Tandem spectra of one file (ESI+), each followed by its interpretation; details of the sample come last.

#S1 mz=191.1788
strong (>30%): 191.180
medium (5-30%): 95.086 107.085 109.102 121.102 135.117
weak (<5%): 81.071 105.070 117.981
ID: The ion is C14H23+. Retention 426 s.
Annotated peaks: 191.180 C14H23+ precursor; 135.117 C10H15+; 107.085 C8H11+; 105.070 C8H9+; 95.086 C7H11+; 81.071 C6H9+

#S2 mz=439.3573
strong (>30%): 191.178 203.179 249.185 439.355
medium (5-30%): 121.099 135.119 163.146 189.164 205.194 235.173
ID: The ion is C30H47O2+. Class: Prenol lipids. Retention 471 s.
Annotated peaks: 439.355 C30H47O2+ precursor; 249.185 C16H25O2+; 205.194 C15H25+; 203.179 C15H23+; 191.178 C14H23+; 189.164 C14H21+

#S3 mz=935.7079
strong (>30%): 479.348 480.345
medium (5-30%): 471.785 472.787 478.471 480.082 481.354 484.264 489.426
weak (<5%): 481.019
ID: The ion is C60H96NaO6+. Retention 427 s.
Annotated peaks: 481.354 C28H49O6+; 480.345 C28H48O6+•

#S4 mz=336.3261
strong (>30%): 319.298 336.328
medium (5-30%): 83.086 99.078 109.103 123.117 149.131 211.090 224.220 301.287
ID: The ion is C22H42NO+. Retention 475 s.
Annotated peaks: 336.328 C22H42NO+ precursor; 319.298 C22H39O+; 301.287 C22H37+; 149.131 C11H17+; 123.117 C9H15+; 83.086 C6H11+

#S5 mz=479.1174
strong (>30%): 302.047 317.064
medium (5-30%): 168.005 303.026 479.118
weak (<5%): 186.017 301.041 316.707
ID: The ion is C22H23O12+. Class: Flavonoids. Retention 171 s.
Annotated peaks: 479.118 C22H23O12+ precursor; 317.064 C16H13O7+

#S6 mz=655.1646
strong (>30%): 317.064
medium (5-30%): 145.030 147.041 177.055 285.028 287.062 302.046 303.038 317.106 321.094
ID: The ion is C32H31O15+. Class: Flavonoids. Retention 204 s.
Annotated peaks: 321.094 C16H17O7+; 317.064 C16H13O7+; 287.062 C8H15O11+; 177.055 C10H9O3+

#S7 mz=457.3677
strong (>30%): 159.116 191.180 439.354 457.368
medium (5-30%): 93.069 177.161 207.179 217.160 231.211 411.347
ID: The ion is C30H49O3+. Retention 344 s.
Annotated peaks: 457.368 C30H49O3+ precursor; 439.354 C30H47O2+; 231.211 C17H27+; 191.180 C14H23+; 159.116 C12H15+; 93.069 C7H9+

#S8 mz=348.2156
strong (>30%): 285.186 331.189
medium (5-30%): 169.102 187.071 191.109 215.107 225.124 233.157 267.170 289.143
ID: The ion is C20H30NO4+. This ion alone may not settle the call. Retention 332 s.
Annotated peaks: 331.189 C20H27O4+; 289.143 C17H21O4+; 285.186 C19H25O2+; 215.107 C14H15O2+; 169.102 C13H13+

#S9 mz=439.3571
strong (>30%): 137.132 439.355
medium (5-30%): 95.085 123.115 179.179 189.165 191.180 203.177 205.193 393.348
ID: The ion is C30H47O2+. Retention 423 s.
Annotated peaks: 439.355 C30H47O2+ precursor; 393.348 C29H45+; 191.180 C14H23+; 179.179 C13H23+; 137.132 C10H17+; 95.085 C7H11+

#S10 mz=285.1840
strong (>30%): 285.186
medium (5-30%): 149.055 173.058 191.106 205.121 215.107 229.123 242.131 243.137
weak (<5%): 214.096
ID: The ion is C19H25O2+. Retention 404 s.
Candidates for C19H24O2 [M+H]+, with the chance of each: CC(C)C1=CC2=C(C(=O)C1=O)C1(C)CCCC(C)(C)C1=C2: 0.08; CC(C)c1cc2c3c4c(oc3c1O)CCC(C)(C)C4CC2: 0.04; something else: 0.88
Annotated peaks: 285.186 C19H25O2+ precursor; 243.137 C16H19O2+; 242.131 C16H18O2+•; 229.123 C15H17O2+; 215.107 C14H15O2+; 205.121 C13H17O2+; 191.106 C12H15O2+; 173.058 C11H9O2+

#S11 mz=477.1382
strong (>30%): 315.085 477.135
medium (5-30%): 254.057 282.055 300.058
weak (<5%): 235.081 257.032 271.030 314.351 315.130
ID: Neutral formula C23H24O11 ([M+H]+); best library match cirsimarin, SMILES c1(-c2ccc(OC3OC(CO)C(O)C(O)C3O)cc2)cc(=O)c2c(O)c(OC)c(OC)cc2o1. A positional isomer or stereoisomer could give the same spectrum. (Flavonoids). Retention 203 s.
Annotated peaks: 477.135 C23H25O11+ precursor; 315.085 C17H15O6+; 254.057 C15H10O4+•

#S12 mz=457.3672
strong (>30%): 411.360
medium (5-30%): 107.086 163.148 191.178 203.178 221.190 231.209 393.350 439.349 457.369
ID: C30H49O3+; most likely C30H48O3 as [M+H]+. No structure assigned. Class: Prenol lipids. Retention 425 s.
Candidates for C30H48O3 [M+H]+, with the chance of each: Oleanolic acid, CC1(C)CCC2(C(=O)O)CCC3(C)C(=CCC4C5(C)CCC(O)C(C)(C)C5CCC43C)C2C1: 0.26; Ursolic acid, CC1CCC2(C(=O)O)CCC3(C)C(=CCC4C5(C)CCC(O)C(C)(C)C5CCC43C)C2C1C: 0.12; Betulinic Acid, C=C(C)C1CCC2(C(=O)O)CCC3(C)C(CCC4C5(C)CCC(O)C(C)(C)C5CCC43C)C12: 0.10; 28-oxoallobetulin, CC1(C)CCC23CCC4(C)C(CCC5C6(C)CCC(O)C(C)(C)C6CCC54C)C2C1OC3=O: 0.07; CC1C(=O)CCC2C1(C)CCC1C2(C)CCC2(C)C3CC(C)(C)CCC3(C(=O)O)CCC12C: 0.05; something else: 0.40
Annotated peaks: 457.369 C30H49O3+ precursor; 411.360 C29H47O+; 393.350 C29H45+; 231.209 C17H27+; 221.190 C15H25O+; 203.178 C15H23+; 191.178 C14H23+; 163.148 C12H19+; 107.086 C8H11+

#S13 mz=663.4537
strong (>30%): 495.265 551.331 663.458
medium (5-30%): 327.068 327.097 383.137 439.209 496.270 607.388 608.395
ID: [M+H]+ of C42H63O4P. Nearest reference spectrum Tris(2,4-di-tert-butylphenyl)phosphate, CC(C)(C)c1ccc(OP(=O)(Oc2ccc(C(C)(C)C)cc2C(C)(C)C)Oc2ccc(C(C)(C)C)cc2C(C)(C)C)c(C(C)(C)C)c1; the fit is partial, so an isomer is as likely. Compound class: Organic phosphoric acids and derivatives. Retention 607 s.
Annotated peaks: 663.458 C42H64O4P+ precursor; 607.388 C38H56O4P+; 551.331 C34H48O4P+; 495.265 C30H40O4P+; 383.137 C22H24O4P+

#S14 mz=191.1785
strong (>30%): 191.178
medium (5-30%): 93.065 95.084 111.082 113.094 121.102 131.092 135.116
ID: The ion is C14H23+. Retention 451 s.
Annotated peaks: 191.178 C14H23+ precursor; 135.116 C10H15+; 121.102 C9H13+; 95.084 C7H11+

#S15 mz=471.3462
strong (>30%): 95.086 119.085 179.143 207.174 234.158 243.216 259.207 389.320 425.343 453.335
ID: The ion is C30H47O4+. Retention 348 s.
Annotated peaks: 453.335 C30H45O3+; 425.343 C29H45O2+; 389.320 C29H41+; 259.207 C18H27O+; 207.174 C14H23O+; 179.143 C12H19O+; 119.085 C9H11+; 95.086 C7H11+

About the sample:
Sample origin: Rosmarinus officinalis
Acquired on: Maxis II qTOF
Material: stem
Method: Maxis II qTOF
Setting: plant zone 2
Title: Rosmarinus officinalis - Rosemary plant - 3D molecular cartography
